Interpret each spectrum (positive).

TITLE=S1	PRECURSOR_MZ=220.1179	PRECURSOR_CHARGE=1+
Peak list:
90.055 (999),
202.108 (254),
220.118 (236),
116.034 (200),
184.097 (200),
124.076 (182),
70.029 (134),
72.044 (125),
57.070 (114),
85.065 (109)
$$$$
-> Neutral formula C9H17NO5 ([M+H]+); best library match pantothenic acid, SMILES CC(C)(CO)C(O)C(=O)NCCC(=O)O.
Peak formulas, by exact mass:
m/z 57.070 C4H9+
m/z 70.029 C3H4NO+
m/z 72.044 C3H6NO+
m/z 85.065 C5H9O+
m/z 90.055 C3H8NO2+
m/z 116.034 C4H6NO3+
m/z 124.076 C7H10NO+ (loss of C2H8O4)
m/z 184.097 C9H14NO3+ (loss of 2 H2O)
m/z 202.108 C9H16NO4+ (loss of H2O)
m/z 220.118 C9H18NO5+ precursor

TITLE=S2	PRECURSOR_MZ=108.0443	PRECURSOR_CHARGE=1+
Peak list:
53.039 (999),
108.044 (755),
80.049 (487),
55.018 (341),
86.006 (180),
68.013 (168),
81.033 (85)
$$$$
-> Best ion formula, uncertain: C6H6NO+.
Peak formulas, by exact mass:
m/z 53.039 C4H5+ (loss of C2HNO)
m/z 55.018 C3H3O+ (loss of C3H3N)
m/z 68.013 C3H2NO+ (loss of C3H4)
m/z 80.049 C5H6N+ (loss of CO)
m/z 81.033 C5H5O+ (loss of HCN)
m/z 108.044 C6H6NO+ precursor

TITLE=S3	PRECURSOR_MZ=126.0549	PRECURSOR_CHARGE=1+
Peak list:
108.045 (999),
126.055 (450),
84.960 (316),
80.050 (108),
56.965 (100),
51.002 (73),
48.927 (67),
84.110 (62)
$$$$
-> C6H8NO2+; most likely C6H7NO2 as [M+H]+. No structure assigned.
Peak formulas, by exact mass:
m/z 80.050 C5H6N+ (loss of CH2O2)
m/z 108.045 C6H6NO+ (loss of H2O)
m/z 126.055 C6H8NO2+ precursor
Possible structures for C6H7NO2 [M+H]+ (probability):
4-aminobenzene-1,3-diol, Nc1ccc(O)cc1O 0.14
4-Aminocatechol, Nc1ccc(O)c(O)c1 0.12
3-aminobenzene-1,2-diol, Nc1cccc(O)c1O 0.07
2-aminobenzene-1,3-diol, Nc1c(O)cccc1O 0.05
aminohydroquinone, Nc1cc(O)ccc1O 0.04
none of these 0.58

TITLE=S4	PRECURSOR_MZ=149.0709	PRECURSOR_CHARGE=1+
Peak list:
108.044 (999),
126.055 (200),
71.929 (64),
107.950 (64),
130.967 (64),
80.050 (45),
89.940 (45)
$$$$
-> Ion formula C8H9N2O+; adduct and structure open.
Peak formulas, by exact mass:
m/z 80.050 C5H6N+ (loss of C3H3NO)
m/z 108.044 C6H6NO+ (loss of C2H3N)

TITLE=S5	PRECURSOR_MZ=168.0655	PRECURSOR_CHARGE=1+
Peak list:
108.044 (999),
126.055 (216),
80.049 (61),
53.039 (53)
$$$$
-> C8H10NO3+; most likely C8H9NO3 as [M+H]+. No structure assigned.
Peak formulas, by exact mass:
m/z 53.039 C4H5+
m/z 80.049 C5H6N+ (loss of C3H4O3)
m/z 108.044 C6H6NO+ (loss of C2H4O2)
m/z 126.055 C6H8NO2+ (loss of C2H2O)
Possible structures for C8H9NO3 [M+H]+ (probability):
3-Hydroxyacetaminophen, CC(=O)Nc1ccc(O)c(O)c1 0.48
N-(1-hydroxy-4-oxocyclohexa-2,5-dien-1-yl)acetamide, CC(=O)NC1(O)C=CC(=O)C=C1 0.03
none of these 0.49

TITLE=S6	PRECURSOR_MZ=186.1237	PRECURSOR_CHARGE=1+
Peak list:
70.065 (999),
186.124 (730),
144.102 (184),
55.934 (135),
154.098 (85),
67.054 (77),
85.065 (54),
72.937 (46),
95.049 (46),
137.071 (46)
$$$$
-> C8H16N3O2+; most likely C8H15N3O2 as [M+H]+. No structure assigned.
Peak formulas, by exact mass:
m/z 67.054 C5H7+
m/z 70.065 C4H8N+
m/z 85.065 C5H9O+
m/z 95.049 C6H7O+ (loss of C2H9N3O)
m/z 137.071 C7H9N2O+ (loss of CH7NO)
m/z 144.102 C7H14NO2+ (loss of CH2N2)
m/z 154.098 C7H12N3O+ (loss of CH4O)
m/z 186.124 C8H16N3O2+ precursor
Possible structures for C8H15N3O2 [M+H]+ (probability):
methyl 2-(1-carbamimidoylpyrrolidin-2-yl)acetate, COC(=O)CC1CCCN1C(=N)N 0.41
none of these 0.59

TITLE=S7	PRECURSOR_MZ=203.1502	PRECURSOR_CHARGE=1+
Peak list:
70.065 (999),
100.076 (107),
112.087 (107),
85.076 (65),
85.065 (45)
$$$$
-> Ion formula C8H19N4O2+; adduct and structure open. Likely class: Carboxylic acids and derivatives.
Peak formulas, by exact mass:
m/z 70.065 C4H8N+
m/z 85.065 C5H9O+
m/z 85.076 C4H9N2+
m/z 100.076 C5H10NO+
m/z 112.087 C5H10N3+ (loss of C3H9NO2)

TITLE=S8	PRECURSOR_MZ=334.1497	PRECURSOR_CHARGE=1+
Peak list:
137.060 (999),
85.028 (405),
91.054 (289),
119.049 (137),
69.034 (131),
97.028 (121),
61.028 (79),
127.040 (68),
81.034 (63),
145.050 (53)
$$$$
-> C14H24NO8+; most likely C14H20O8 as [M+NH4]+. No structure assigned.
Peak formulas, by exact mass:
m/z 61.028 C2H5O2+
m/z 69.034 C4H5O+
m/z 81.034 C5H5O+
m/z 85.028 C4H5O2+
m/z 91.054 C7H7+
m/z 97.028 C5H5O2+
m/z 119.049 C8H7O+
m/z 127.040 C6H7O3+
m/z 137.060 C8H9O2+
m/z 145.050 C6H9O4+
Possible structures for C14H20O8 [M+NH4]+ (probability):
2-Hydroxy-4-(2-hydroxyethyl)phenyl-beta-D-glucopyranoside, OCCc1ccc(OC2OC(CO)C(O)C(O)C2O)c(O)c1 0.20
Cimidahurinine, OCCc1ccc(O)c(OC2OC(CO)C(O)C(O)C2O)c1 0.09
none of these 0.71

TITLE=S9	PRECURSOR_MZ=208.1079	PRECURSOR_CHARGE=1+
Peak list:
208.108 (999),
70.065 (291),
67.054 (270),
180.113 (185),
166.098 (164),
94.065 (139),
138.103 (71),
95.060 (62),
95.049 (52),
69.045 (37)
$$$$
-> Ion formula C10H14N3O2+; adduct and structure open.
Peak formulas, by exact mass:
m/z 67.054 C5H7+
m/z 69.045 C3H5N2+
m/z 70.065 C4H8N+
m/z 94.065 C6H8N+
m/z 95.049 C6H7O+
m/z 95.060 C5H7N2+
m/z 138.103 C7H12N3+ (loss of C3H2O2)
m/z 166.098 C8H12N3O+ (loss of C2H2O)
m/z 180.113 C9H14N3O+ (loss of CO)
m/z 208.108 C10H14N3O2+ precursor

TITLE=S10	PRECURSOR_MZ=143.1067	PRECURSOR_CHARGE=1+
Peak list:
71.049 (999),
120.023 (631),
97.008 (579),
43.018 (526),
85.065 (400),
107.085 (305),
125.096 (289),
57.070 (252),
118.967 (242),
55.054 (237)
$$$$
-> Ion formula C8H15O2+; adduct and structure open.
Peak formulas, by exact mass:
m/z 43.018 C2H3O+
m/z 55.054 C4H7+ (loss of C4H8O2)
m/z 57.070 C4H9+ (loss of C4H6O2)
m/z 71.049 C4H7O+ (loss of C4H8O)
m/z 85.065 C5H9O+ (loss of C3H6O)
m/z 107.085 C8H11+ (loss of 2 H2O)
m/z 125.096 C8H13O+ (loss of H2O)

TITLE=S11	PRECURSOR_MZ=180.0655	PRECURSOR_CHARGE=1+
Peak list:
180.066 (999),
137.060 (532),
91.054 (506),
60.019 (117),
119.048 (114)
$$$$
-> Ion formula C9H10NO3+; adduct and structure open.
Peak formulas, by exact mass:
m/z 91.054 C7H7+ (loss of C2H3NO3)
m/z 119.048 C8H7O+ (loss of CH3NO2)
m/z 137.060 C8H9O2+ (loss of HNCO)
m/z 180.066 C9H10NO3+ precursor

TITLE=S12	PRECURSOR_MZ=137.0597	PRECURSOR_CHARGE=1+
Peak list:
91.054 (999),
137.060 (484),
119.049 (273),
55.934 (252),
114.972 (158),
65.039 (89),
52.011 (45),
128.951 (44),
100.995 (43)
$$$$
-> Ion formula C8H9O2+; adduct and structure open. Possibly formed in the source.
Peak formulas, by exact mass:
m/z 65.039 C5H5+ (loss of C3H4O2)
m/z 91.054 C7H7+ (loss of CH2O2)
m/z 119.049 C8H7O+ (loss of H2O)
m/z 137.060 C8H9O2+ precursor
